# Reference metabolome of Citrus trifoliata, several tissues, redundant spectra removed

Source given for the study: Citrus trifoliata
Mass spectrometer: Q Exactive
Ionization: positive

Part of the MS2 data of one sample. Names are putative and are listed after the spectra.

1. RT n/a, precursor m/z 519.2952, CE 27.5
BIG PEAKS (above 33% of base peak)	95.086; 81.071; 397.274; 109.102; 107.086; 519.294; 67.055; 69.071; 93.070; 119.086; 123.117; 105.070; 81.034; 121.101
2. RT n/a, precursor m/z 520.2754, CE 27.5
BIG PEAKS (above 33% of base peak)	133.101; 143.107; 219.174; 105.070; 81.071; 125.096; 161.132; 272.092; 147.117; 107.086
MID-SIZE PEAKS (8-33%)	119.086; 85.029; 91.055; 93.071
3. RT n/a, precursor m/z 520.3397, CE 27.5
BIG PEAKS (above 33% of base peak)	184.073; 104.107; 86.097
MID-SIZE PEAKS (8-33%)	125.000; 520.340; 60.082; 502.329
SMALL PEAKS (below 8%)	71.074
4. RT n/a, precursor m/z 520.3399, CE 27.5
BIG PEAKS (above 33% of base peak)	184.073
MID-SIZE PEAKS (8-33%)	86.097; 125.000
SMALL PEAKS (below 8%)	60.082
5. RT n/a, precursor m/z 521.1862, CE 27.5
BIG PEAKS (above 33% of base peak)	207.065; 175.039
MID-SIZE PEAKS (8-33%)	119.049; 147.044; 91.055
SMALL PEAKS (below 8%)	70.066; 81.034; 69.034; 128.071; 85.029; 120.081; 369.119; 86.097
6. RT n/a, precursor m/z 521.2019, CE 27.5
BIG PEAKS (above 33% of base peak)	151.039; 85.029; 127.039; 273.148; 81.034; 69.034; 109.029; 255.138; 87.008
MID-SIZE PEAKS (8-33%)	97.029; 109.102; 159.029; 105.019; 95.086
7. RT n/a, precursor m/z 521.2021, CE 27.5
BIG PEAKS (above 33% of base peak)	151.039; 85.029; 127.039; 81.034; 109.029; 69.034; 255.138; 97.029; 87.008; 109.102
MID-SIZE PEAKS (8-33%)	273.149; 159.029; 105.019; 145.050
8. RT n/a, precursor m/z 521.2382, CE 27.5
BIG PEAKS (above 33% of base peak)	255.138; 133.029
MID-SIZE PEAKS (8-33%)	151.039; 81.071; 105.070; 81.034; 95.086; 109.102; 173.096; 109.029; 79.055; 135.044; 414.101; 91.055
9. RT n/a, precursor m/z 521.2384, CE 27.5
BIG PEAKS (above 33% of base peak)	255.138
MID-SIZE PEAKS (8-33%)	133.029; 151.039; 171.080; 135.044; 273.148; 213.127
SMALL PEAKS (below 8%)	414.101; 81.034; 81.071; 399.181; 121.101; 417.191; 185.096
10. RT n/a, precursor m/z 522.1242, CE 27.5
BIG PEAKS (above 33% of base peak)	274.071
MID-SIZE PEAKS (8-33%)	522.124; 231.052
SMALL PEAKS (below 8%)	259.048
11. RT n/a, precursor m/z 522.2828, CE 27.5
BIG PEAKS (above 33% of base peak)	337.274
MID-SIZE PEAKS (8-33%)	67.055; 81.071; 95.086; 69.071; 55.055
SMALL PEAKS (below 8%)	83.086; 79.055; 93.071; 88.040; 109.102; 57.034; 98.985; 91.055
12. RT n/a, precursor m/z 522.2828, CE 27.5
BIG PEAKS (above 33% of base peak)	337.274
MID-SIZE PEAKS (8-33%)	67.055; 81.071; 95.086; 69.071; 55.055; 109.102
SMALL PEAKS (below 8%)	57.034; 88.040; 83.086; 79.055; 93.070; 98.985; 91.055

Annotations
1 (519.2952): Composition C29H43O8+; not identified further.
Annotated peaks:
519.294: C29H43O8+ (precursor)
397.274: C26H37O3+ loss of C3H6O5
123.117: C9H15+
121.101: C9H13+
119.086: C9H11+
109.102: C8H13+
107.086: C8H11+
105.070: C8H9+
95.086: C7H11+
93.070: C7H9+
81.071: C6H9+
81.034: C5H5O+
69.071: C5H9+
67.055: C5H7+
2 (520.2754): Composition C24H42NO11+; not identified further.
Annotated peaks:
272.092: C15H14NO4+
219.174: C15H23O+
161.132: C12H17+
147.117: C11H15+
143.107: C8H15O2+
133.101: C10H13+
125.096: C8H13O+
119.086: C9H11+
107.086: C8H11+
105.070: C8H9+
93.071: C7H9+
91.055: C7H7+
85.029: C4H5O2+
81.071: C6H9+
3 (520.3397): LPC 18:2, C26H50NO7P, [M+H]+; lysophosphatidylcholine by its class-specific fragments.
Annotated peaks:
520.340: C26H51NO7P+ (precursor)
502.329: C26H49NO6P+ loss of H2O
184.073: C5H15NO4P+
125.000: C2H6O4P+
104.107: C5H14NO+
86.097: C5H12N+
60.082: C3H10N+
4 (520.3399): Level 3: LPC 18:2 | C26H50NO7P | [M+H]+.
Annotated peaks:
184.073: C5H15NO4P+
125.000: C2H6O4P+
86.097: C5H12N+
60.082: C3H10N+
5 (521.1862): C22H33O14+; most likely C22H32O14 as [M+H]+. No structure assigned. Likely class: Fatty Acyls.
Annotated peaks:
369.119: C17H21O9+ loss of C5H12O5
207.065: C11H11O4+
175.039: C10H7O3+
147.044: C9H7O2+
119.049: C8H7O+
91.055: C7H7+
85.029: C4H5O2+
81.034: C5H5O+
69.034: C4H5O+
Candidates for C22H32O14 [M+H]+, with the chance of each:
COc1cc(C=CC(=O)OCC2OC(OCC(O)C(O)C(O)CO)C(O)C(O)C2O)cc(OC)c1O (in silico) (21%)
something else (79%)
6 (521.2019): Composition C26H33O11+; not identified further.
Annotated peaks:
273.148: C17H21O3+
255.138: C17H19O2+
159.029: C6H7O5+
151.039: C8H7O3+
127.039: C6H7O3+
109.102: C8H13+
109.029: C6H5O2+
105.019: C3H5O4+
97.029: C5H5O2+
95.086: C7H11+
87.008: C3H3O3+
85.029: C4H5O2+
81.034: C5H5O+
69.034: C4H5O+
7 (521.2021): Composition C26H33O11+; not identified further.
Annotated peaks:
273.149: C17H21O3+
255.138: C17H19O2+
159.029: C6H7O5+
151.039: C8H7O3+
145.050: C6H9O4+
127.039: C6H7O3+
109.102: C8H13+
109.029: C6H5O2+
105.019: C3H5O4+
97.029: C5H5O2+
87.008: C3H3O3+
85.029: C4H5O2+
81.034: C5H5O+
69.034: C4H5O+
8 (521.2382): Composition C27H37O10+; not identified further.
Annotated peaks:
255.138: C17H19O2+
173.096: C12H13O+
151.039: C8H7O3+
135.044: C8H7O2+
133.029: C8H5O2+
109.102: C8H13+
109.029: C6H5O2+
105.070: C8H9+
95.086: C7H11+
91.055: C7H7+
81.071: C6H9+
81.034: C5H5O+
79.055: C6H7+
9 (521.2384): Composition C27H37O10+; not identified further.
Annotated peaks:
417.191: C23H29O7+ loss of C4H8O3
399.181: C23H27O6+ loss of C4H10O4
273.148: C17H21O3+
255.138: C17H19O2+
213.127: C15H17O+
185.096: C13H13O+
171.080: C12H11O+
151.039: C8H7O3+
135.044: C8H7O2+
133.029: C8H5O2+
121.101: C9H13+
81.071: C6H9+
81.034: C5H5O+
10 (522.1242): The ion is best explained as C23H24NO13+.
Annotated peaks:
522.124: C23H24NO13+ (precursor)
274.071: C14H12NO5+
231.052: C12H9NO4+•
11 (522.2828): Composition C24H45NO9P+; not identified further. Likely class: Glycerophospholipids.
Annotated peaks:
337.274: C21H37O3+ loss of C3H8NO6P
109.102: C8H13+
98.985: H4O4P+
95.086: C7H11+
93.071: C7H9+
91.055: C7H7+
88.040: C3H6NO2+
83.086: C6H11+
81.071: C6H9+
79.055: C6H7+
69.071: C5H9+
67.055: C5H7+
57.034: C3H5O+
55.055: C4H7+
12 (522.2828): Composition C24H45NO9P+; not identified further. Likely class: Glycerophospholipids.
Annotated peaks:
337.274: C21H37O3+ loss of C3H8NO6P
109.102: C8H13+
98.985: H4O4P+
95.086: C7H11+
93.070: C7H9+
91.055: C7H7+
88.040: C3H6NO2+
83.086: C6H11+
81.071: C6H9+
79.055: C6H7+
69.071: C5H9+
67.055: C5H7+
57.034: C3H5O+
55.055: C4H7+
